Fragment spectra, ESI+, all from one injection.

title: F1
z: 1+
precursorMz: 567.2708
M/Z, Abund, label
130.064, 100, C9H8N+
131.068, 9, 
284.140, 87, 
285.143, 18, 
//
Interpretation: The ion is C32H35N6O4+. Class: Carboxylic acids and derivatives. (p = 1.00). Eluted at 560 s.

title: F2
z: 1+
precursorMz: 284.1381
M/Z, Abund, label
103.052, 17, C3H7N2O2+ (loss of C13H11N)
130.064, 100, C9H8N+ (loss of C7H10N2O2)
131.068, 11, 
267.111, 13, 
284.141, 11, 
//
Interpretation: C16H17N3O2, [M+H]+: cyclo(L-Trp-L-Pro) or an isomer (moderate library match). O=C1NC(Cc2c[nH]c3ccccc23)C(=O)N2CCCC12. Belongs to Organic acids and derivatives / Carboxylic acids and derivatives. Eluted at 515 s.

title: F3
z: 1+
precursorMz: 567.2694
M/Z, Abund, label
130.064, 69, C9H8N+
131.068, 5, 
284.139, 100, 
285.143, 18, 
//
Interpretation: The ion is C32H35N6O4+. Class: Carboxylic acids and derivatives. (p = 1.00). Eluted at 519 s.

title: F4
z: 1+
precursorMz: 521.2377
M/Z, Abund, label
103.053, 5, C8H7+
120.079, 100, C8H10N+
121.082, 8, 
261.124, 86, 
262.126, 20, 
//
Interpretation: The ion is C28H33N4O6+. Class: Carboxylic acids and derivatives. (p = 0.98). Eluted at 406 s.

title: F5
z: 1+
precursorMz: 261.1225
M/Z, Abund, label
91.050, 7, C2H7N2O2+ (loss of C12H10O)
107.048, 100, C7H7O+ (loss of C7H10N2O2)
108.053, 13, 
136.079, 9, 
261.125, 22, C14H17N2O3+ precursor
//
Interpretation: Tentative: cyclo(tyrosyl-prolyl) (C14H16N2O3, [M+H]+), c1cc(CC2N=C(O)C3CCCN3C2=O)ccc1O, or a close isomer. (Carboxylic acids and derivatives). Eluted at 320 s.

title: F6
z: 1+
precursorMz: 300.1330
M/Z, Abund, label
104.048, 5, C7H6N+ (loss of C9H12N2O3)
113.070, 5, C5H9N2O+ (loss of C11H9NO2)
120.082, 4, 
128.045, 4, C4H6N3O2+ (loss of C12H12O)
130.066, 25, C9H8N+ (loss of C7H10N2O3)
132.042, 14, C8H6NO+ (loss of C8H12N2O2)
140.079, 5, 
146.052, 5, 
167.065, 4, 
267.113, 61, 
268.116, 23, 
272.136, 5, C15H18N3O2+ (loss of CO)
282.122, 86, C16H16N3O2+ (loss of H2O)
283.118, 22, 
298.160, 4, 
300.134, 100, C16H18N3O3+ precursor
//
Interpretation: Ion C16H18N3O3+, likely [M+H]+ of C16H17N3O3; structure open. (p = 0.91). Eluted at 516 s.

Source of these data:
Organism or sample type: Bacteria (unidentified marine isolate)
Acquired on: micrOTOF-Q II
Material: bacterial culture extract
Insecticidal activity class: C
Method: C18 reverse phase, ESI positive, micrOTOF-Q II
Extract: ethyl acetate
Medium: A1 liquid medium
Data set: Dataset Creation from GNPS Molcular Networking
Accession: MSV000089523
